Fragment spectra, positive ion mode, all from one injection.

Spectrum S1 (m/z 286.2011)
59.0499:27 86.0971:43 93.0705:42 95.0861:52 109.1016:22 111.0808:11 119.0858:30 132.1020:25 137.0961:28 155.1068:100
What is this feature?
Composition C15H28NO4+; not identified further. Eluted at 251 s.
Peak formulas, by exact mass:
  155.1068: C9H15O2+
  137.0961: C9H13O+
  132.1020: C6H14NO2+
  119.0858: C9H11+
  111.0808: C7H11O+
  109.1016: C8H13+
  95.0861: C7H11+
  93.0705: C7H9+
  86.0971: C5H12N+
  59.0499: C3H7O+

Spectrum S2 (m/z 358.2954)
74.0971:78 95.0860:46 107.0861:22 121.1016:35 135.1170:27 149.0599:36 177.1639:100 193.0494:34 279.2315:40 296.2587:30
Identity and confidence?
Composition C20H40NO4+; not identified further. Eluted at 259 s.
Peak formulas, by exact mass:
  296.2587: C18H34NO2+ (loss of C2H6O2)
  177.1639: C13H21+
  149.0599: C9H9O2+
  135.1170: C10H15+
  121.1016: C9H13+
  107.0861: C8H11+
  95.0860: C7H11+

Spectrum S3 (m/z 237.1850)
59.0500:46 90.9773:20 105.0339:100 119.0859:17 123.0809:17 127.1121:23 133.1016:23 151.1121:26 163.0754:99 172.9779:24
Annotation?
Likely formula C15H24O2 ([M+H]+, ion C15H25O2+). Eluted at 262 s.
Peak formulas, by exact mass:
  151.1121: C10H15O+ (loss of C5H10O)
  133.1016: C10H13+
  127.1121: C8H15O+
  123.0809: C8H11O+
  119.0859: C9H11+
  105.0339: C7H5O+
  59.0500: C3H7O+

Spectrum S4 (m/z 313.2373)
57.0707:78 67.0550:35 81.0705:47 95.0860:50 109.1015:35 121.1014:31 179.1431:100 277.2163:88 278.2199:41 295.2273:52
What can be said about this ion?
Composition C18H33O4+; not identified further. Eluted at 267 s.
Peak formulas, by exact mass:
  295.2273: C18H31O3+ (loss of H2O)
  277.2163: C18H29O2+ (loss of 2 H2O)
  179.1431: C12H19O+
  121.1014: C9H13+
  109.1015: C8H13+
  95.0860: C7H11+
  81.0705: C6H9+
  67.0550: C5H7+
  57.0707: C4H9+

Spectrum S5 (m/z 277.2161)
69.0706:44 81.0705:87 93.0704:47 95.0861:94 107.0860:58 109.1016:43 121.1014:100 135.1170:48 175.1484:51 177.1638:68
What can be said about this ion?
Composition C18H29O2+; not identified further. May be an in-source fragment of S4. Eluted at 269 s.
Peak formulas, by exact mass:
  177.1638: C13H21+
  175.1484: C13H19+
  135.1170: C10H15+
  121.1014: C9H13+
  109.1016: C8H13+
  107.0860: C8H11+
  95.0861: C7H11+
  93.0704: C7H9+
  81.0705: C6H9+
  69.0706: C5H9+

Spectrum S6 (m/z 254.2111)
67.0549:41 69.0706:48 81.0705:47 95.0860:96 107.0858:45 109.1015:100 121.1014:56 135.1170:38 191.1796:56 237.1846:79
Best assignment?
Composition C15H28NO2+; not identified further. Eluted at 273 s.
Peak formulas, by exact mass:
  237.1846: C15H25O2+ (loss of NH3)
  191.1796: C14H23+ (loss of CH5NO2)
  135.1170: C10H15+
  121.1014: C9H13+
  109.1015: C8H13+
  107.0858: C8H11+
  95.0860: C7H11+
  81.0705: C6H9+
  69.0706: C5H9+
  67.0549: C5H7+

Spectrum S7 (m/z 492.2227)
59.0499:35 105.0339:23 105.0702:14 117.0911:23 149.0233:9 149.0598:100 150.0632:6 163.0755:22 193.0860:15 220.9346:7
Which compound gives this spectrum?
Likely formula C25H30O9 ([M+NH4]+, ion C25H34NO9+). Likely class: Benzene and substituted derivatives. Eluted at 282 s.
Peak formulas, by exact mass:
  193.0860: C11H13O3+
  163.0755: C10H11O2+
  149.0598: C9H9O2+
  149.0233: C8H5O3+
  117.0911: C6H13O2+
  105.0702: C8H9+
  105.0339: C7H5O+
  59.0499: C3H7O+

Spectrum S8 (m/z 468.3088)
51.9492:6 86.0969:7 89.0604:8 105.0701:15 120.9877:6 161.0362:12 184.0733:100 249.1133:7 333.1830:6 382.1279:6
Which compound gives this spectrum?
Composition C22H47NO7P+; not identified further. Eluted at 284 s.
Peak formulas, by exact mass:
  249.1133: C14H17O4+
  184.0733: C5H15NO4P+
  161.0362: C6H10O3P+
  105.0701: C8H9+
  89.0604: C4H9O2+
  86.0969: C5H12N+

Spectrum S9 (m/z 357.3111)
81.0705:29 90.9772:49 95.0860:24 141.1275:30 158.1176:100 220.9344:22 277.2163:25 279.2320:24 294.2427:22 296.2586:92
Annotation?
Composition C20H41N2O3+; not identified further. Another ion of the same compound would help confirm this. Eluted at 284 s.
Peak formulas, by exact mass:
  296.2586: C18H34NO2+ (loss of C2H7NO)
  294.2427: C18H32NO2+ (loss of C2H9NO)
  279.2320: C18H31O2+ (loss of C2H10N2O)
  158.1176: C8H16NO2+
  141.1275: C9H17O+
  95.0860: C7H11+
  81.0705: C6H9+

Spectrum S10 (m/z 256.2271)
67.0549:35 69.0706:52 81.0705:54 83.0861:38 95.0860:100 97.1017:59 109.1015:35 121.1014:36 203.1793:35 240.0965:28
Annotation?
Composition C15H30NO2+; not identified further. Eluted at 285 s.
Peak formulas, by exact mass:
  203.1793: C15H23+ (loss of 2 H2O + NH3)
  121.1014: C9H13+
  109.1015: C8H13+
  97.1017: C7H13+
  95.0860: C7H11+
  83.0861: C6H11+
  81.0705: C6H9+
  69.0706: C5H9+
  67.0549: C5H7+

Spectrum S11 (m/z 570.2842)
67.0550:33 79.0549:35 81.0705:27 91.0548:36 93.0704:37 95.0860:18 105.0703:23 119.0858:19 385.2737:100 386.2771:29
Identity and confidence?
Level 3: C28H44NO9P | [M+H]+ | LPS 22:6 or isomer. The chain is known only by its carbons and double bonds. Eluted at 302 s.
Peak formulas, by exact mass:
  385.2737: C25H37O3+
  119.0858: C9H11+
  105.0703: C8H9+
  95.0860: C7H11+
  93.0704: C7H9+
  91.0548: C7H7+

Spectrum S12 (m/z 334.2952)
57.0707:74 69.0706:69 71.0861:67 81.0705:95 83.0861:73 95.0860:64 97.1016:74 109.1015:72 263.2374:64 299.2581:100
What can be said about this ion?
C18H36O4, [M+NH4]+: 9,10-Dihydroxystearic acid or an isomer (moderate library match). C(CCC)CCCCC(O)C(O)CCCCCCCC(=O)O The spectrum does not place double bonds or branches. Eluted at 308 s.
Peak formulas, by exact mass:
  299.2581: C18H35O3+ (loss of H2O + NH3)
  263.2374: C18H31O+ (loss of H9NO3)
  109.1015: C8H13+
  97.1016: C7H13+
  95.0860: C7H11+
  83.0861: C6H11+
  81.0705: C6H9+
  71.0861: C5H11+
  69.0706: C5H9+
  57.0707: C4H9+

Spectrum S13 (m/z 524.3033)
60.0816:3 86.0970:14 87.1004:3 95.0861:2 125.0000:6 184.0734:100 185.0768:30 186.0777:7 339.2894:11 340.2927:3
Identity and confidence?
Level 4: C26H39F2N5O4 | [M+H]+. Eluted at 319 s.
Peak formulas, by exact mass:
  339.2894: C21H39O3+
  184.0734: C4H11FN3O4+
  86.0970: C5H12N+

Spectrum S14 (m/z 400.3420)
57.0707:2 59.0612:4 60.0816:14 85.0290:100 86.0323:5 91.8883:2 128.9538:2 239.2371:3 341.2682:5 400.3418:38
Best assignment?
Composition C23H46NO4+; not identified further. Eluted at 328 s.
Peak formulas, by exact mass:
  400.3418: C23H46NO4+ precursor
  85.0290: C4H5O2+
  60.0816: C3H10N+

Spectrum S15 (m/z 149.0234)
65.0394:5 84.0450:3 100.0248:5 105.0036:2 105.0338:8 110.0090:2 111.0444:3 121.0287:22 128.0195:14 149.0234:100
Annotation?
Composition C8H5O3+; not identified further. Eluted at 346 s.
Peak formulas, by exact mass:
  149.0234: C8H5O3+ precursor
  121.0287: C7H5O2+ (loss of CO)
  105.0338: C7H5O+ (loss of CO2)
  65.0394: C5H5+ (loss of C3O3)

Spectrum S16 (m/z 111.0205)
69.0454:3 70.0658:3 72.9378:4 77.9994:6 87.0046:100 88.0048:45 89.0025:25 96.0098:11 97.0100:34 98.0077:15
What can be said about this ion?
Unknown. Eluted at 346 s.

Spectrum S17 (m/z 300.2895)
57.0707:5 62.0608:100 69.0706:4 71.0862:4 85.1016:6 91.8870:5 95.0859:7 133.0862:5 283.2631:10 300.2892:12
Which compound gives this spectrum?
Palmitoylethanolamide, C18H37NO2, [M+H]+, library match (level 2). SMILES CCCCCCCCCCCCCCCC(=O)NCCO Branching and double-bond position are not determined by this spectrum. Eluted at 371 s.
Peak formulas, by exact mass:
  300.2892: C18H38NO2+ precursor
  283.2631: C18H35O2+ (loss of NH3)
  95.0859: C7H11+
  85.1016: C6H13+
  71.0862: C5H11+
  69.0706: C5H9+
  62.0608: C2H8NO+
  57.0707: C4H9+

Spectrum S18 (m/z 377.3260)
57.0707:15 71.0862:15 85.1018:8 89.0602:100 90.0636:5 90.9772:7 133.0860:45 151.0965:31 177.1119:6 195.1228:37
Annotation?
Likely formula C21H44O5 ([M+H]+, ion C21H45O5+). Eluted at 379 s.
Peak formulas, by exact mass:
  195.1228: C8H19O5+
  151.0965: C6H15O4+
  85.1018: C6H13+
  71.0862: C5H11+
  57.0707: C4H9+
Ranked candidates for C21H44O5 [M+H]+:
  2-[2-[2-(2-tridecoxyethoxy)ethoxy]ethoxy]ethanol, CCCCCCCCCCCCCOCCOCCOCCOCCO, p=46%
  2-[2-[2-[2-(11-methyldodecoxy)ethoxy]ethoxy]ethoxy]ethanol, CC(C)CCCCCCCCCCOCCOCCOCCOCCO, p=3%
  other, p=51%

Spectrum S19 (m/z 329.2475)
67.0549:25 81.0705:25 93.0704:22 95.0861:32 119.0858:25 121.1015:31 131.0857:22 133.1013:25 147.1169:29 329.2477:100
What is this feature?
Level 3: related to FA 20:5, with +C2H2 (+26.0157 Da). So [M+H]+ of C22H32O2. Most simply C2H2 more (two carbons and a double bond), position undetermined. The scaffold is a hypothesis. Eluted at 392 s.
Peak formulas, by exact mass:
  329.2477: C22H33O2+ precursor
  147.1169: C11H15+
  133.1013: C10H13+
  131.0857: C10H11+
  121.1015: C9H13+
  119.0858: C9H11+
  95.0861: C7H11+
  93.0704: C7H9+
  81.0705: C6H9+
  67.0549: C5H7+

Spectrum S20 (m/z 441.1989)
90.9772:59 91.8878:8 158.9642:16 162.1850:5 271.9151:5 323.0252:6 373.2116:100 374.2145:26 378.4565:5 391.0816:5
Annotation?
Unknown. Eluted at 392 s.

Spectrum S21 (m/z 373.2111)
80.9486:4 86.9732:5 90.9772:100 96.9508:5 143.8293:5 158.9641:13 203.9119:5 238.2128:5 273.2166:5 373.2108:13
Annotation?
Unknown. Eluted at 392 s.

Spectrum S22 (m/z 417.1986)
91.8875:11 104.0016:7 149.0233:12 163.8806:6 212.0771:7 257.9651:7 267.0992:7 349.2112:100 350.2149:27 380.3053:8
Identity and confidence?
No annotation. Eluted at 397 s.

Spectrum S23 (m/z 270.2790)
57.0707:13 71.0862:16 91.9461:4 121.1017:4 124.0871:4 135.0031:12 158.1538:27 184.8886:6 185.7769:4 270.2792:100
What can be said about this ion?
Likely formula C17H35NO ([M+H]+, ion C17H36NO+). Eluted at 399 s.
Peak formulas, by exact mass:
  270.2792: C17H36NO+ precursor
  158.1538: C9H20NO+
  121.1017: C9H13+
  71.0862: C5H11+
  57.0707: C4H9+
Ranked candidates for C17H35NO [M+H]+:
  N-octylnonanamide, CCCCCCCCNC(=O)CCCCCCCC, p=14%
  N,N-bis(2-ethylhexyl)formamide, CCCCC(CC)CN(C=O)CC(CC)CCCC, p=12%
  N,N-dioctylformamide, CCCCCCCCN(C=O)CCCCCCCC, p=4%
  7-methyl-N-octyloctanamide, CCCCCCCCNC(=O)CCCCCC(C)C, p=4%
  other, p=66%

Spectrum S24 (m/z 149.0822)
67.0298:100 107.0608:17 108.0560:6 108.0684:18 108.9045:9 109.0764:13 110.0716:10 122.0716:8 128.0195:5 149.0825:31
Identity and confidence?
Likely formula C7H8N4 ([M+H]+, ion C7H9N4+). Eluted at 432 s.
Peak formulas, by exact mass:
  149.0825: C7H9N4+ precursor
  122.0716: C6H8N3+ (loss of HCN)
  110.0716: C5H8N3+ (loss of C2HN)
  109.0764: C6H9N2+ (loss of CN2)
  108.0684: C6H8N2+•
  108.0560: C5H6N3+ (loss of C2H3N)
  107.0608: C6H7N2+ (loss of CH2N2)
  67.0298: C3H3N2+ (loss of C4H6N2)
Ranked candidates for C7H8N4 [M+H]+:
  (2,6-dimethylpyrimidin-4-yl)cyanamide, Cc1cc(NC#N)nc(C)n1, p=39%
  (4,6-Dimethylpyrimidin-2-yl)cyanamide, Cc1cc(C)nc(NC#N)n1, p=28%
  5,7-dimethyl-[1,2,4]triazolo[1,5-a]pyrimidine, Cc1cc(C)n2ncnc2n1, p=6%
  other, p=27%

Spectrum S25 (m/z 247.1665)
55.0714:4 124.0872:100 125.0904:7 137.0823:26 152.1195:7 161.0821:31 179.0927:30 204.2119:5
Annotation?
Composition C12H19N6+; not identified further. Eluted at 456 s.
Peak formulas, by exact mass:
  161.0821: C8H9N4+ (loss of C4H10N2)
  152.1195: C8H14N3+ (loss of C4H5N3)
  137.0823: C6H9N4+
  124.0872: C6H10N3+

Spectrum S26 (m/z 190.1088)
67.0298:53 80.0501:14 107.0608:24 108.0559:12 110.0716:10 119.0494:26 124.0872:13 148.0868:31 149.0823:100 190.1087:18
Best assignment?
Composition C9H12N5+; not identified further. Eluted at 457 s.
Peak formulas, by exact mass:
  190.1087: C9H12N5+ precursor
  149.0823: C7H9N4+ (loss of C2H3N)
  148.0868: C8H10N3+ (loss of CH2N2)
  124.0872: C6H10N3+ (loss of C3H2N2)
  110.0716: C5H8N3+ (loss of C4H4N2)
  108.0559: C5H6N3+ (loss of C4H6N2)
  107.0608: C6H7N2+ (loss of C3H5N3)
  80.0501: C5H6N+
  67.0298: C3H3N2+

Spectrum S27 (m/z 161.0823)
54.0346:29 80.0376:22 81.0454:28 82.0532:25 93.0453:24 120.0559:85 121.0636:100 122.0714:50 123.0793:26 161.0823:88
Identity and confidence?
Composition C8H9N4+; not identified further. Eluted at 457 s.
Peak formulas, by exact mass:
  161.0823: C8H9N4+ precursor
  122.0714: C6H8N3+ (loss of C2HN)
  121.0636: C6H7N3+•
  120.0559: C6H6N3+ (loss of C2H3N)
  93.0453: C5H5N2+ (loss of C3H4N2)
  81.0454: C4H5N2+ (loss of C4H4N2)
  80.0376: C4H4N2+•
  54.0346: C3H4N+

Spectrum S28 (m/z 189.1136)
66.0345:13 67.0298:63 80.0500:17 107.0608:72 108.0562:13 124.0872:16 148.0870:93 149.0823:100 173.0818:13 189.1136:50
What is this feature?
Tentative composition C10H13N4+. Eluted at 458 s.
Peak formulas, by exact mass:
  189.1136: C10H13N4+ precursor
  173.0818: C9H9N4+ (loss of CH4)
  149.0823: C7H9N4+ (loss of C3H4)
  148.0870: C8H10N3+ (loss of C2H3N)
  124.0872: C6H10N3+ (loss of C4H3N)
  108.0562: C5H6N3+ (loss of C5H7N)
  107.0608: C6H7N2+ (loss of C4H6N2)
  80.0500: C5H6N+
  67.0298: C3H3N2+
  66.0345: C4H4N+

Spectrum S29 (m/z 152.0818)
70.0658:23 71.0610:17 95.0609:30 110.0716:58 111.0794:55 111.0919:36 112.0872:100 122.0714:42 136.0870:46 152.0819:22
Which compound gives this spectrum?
Composition C7H10N3O+; not identified further. Eluted at 462 s.
Peak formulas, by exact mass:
  152.0819: C7H10N3O+ precursor
  122.0714: C6H8N3+ (loss of CH2O)
  110.0716: C5H8N3+ (loss of C2H2O)
  95.0609: C5H7N2+ (loss of C2H3NO)
  71.0610: C3H7N2+ (loss of C4H3NO)
  70.0658: C4H8N+ (loss of C3H2N2O)

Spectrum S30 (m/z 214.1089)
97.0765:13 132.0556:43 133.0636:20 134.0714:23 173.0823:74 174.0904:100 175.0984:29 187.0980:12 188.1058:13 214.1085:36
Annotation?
Composition C11H12N5+; not identified further. Eluted at 465 s.
Peak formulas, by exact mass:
  214.1085: C11H12N5+ precursor
  188.1058: C10H12N4+•
  187.0980: C10H11N4+ (loss of HCN)
  175.0984: C9H11N4+ (loss of C2HN)
  174.0904: C9H10N4+•
  173.0823: C9H9N4+ (loss of C2H3N)
  134.0714: C7H8N3+ (loss of C4H4N2)
  133.0636: C7H7N3+•
  132.0556: C7H6N3+ (loss of C4H6N2)
  97.0765: C5H9N2+

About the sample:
Organism or sample type: Homo sapiens
Instrument: Q Exactive
Study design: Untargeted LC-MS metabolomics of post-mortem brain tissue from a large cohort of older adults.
Run details: material: brain tissue
Project: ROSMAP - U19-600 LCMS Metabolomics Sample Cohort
Tags: brain
Repository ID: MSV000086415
